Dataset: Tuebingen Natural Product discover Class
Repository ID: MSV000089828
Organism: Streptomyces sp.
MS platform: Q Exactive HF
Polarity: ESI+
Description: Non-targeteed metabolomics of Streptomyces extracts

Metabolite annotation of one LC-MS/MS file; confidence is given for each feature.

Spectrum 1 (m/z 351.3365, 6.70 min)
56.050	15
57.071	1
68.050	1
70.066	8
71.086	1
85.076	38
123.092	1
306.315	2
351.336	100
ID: The ion is C22H43N2O+.
Fragment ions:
- 56.050 = C3H6N+
- 70.066 = C4H8N+
- 85.076 = C4H9N2+
- 306.315 = C21H40N+
- 351.336 = C22H43N2O+ precursor

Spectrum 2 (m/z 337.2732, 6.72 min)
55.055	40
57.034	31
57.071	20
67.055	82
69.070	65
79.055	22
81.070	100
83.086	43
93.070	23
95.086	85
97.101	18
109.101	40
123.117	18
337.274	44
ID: The ion is C21H37O3+.
Fragment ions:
- 55.055 = C4H7+
- 57.034 = C3H5O+
- 57.071 = C4H9+
- 67.055 = C5H7+
- 69.070 = C5H9+
- 79.055 = C6H7+
- 81.070 = C6H9+
- 83.086 = C6H11+
- 93.070 = C7H9+
- 95.086 = C7H11+
- 97.101 = C7H13+
- 109.101 = C8H13+
- 123.117 = C9H15+
- 337.274 = C21H37O3+ precursor

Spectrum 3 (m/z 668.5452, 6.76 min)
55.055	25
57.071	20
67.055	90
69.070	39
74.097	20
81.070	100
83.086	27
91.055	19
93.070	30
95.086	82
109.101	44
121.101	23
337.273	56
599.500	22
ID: The ion is C39H74NO7+.
Fragment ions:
- 55.055 = C4H7+
- 57.071 = C4H9+
- 67.055 = C5H7+
- 69.070 = C5H9+
- 81.070 = C6H9+
- 83.086 = C6H11+
- 91.055 = C7H7+
- 93.070 = C7H9+
- 95.086 = C7H11+
- 109.101 = C8H13+
- 121.101 = C9H13+

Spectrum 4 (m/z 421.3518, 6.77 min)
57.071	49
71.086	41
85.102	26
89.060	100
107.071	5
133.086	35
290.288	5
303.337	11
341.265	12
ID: C23H49O6+; most likely C23H48O6 as [M+H]+. No structure assigned. Likely class: Organooxygen compounds.
Fragment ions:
- 57.071 = C4H9+
- 71.086 = C5H11+
- 85.102 = C6H13+
- 107.071 = C4H11O3+
Ranked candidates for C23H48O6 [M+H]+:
- 2-[2-[2-[2-(2-tridecoxyethoxy)ethoxy]ethoxy]ethoxy]ethanol, CCCCCCCCCCCCCOCCOCCOCCOCCOCCO, p=30%
- not listed, p=70%

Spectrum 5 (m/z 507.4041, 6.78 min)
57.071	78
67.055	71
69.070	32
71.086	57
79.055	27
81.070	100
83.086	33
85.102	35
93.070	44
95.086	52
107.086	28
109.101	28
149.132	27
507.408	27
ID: Tentative composition C31H55O5+.
Fragment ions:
- 57.071 = C4H9+
- 67.055 = C5H7+
- 69.070 = C5H9+
- 71.086 = C5H11+
- 79.055 = C6H7+
- 81.070 = C6H9+
- 83.086 = C6H11+
- 85.102 = C6H13+
- 93.070 = C7H9+
- 95.086 = C7H11+
- 107.086 = C8H11+
- 109.101 = C8H13+
- 149.132 = C11H17+
- 507.408 = C31H55O5+ precursor
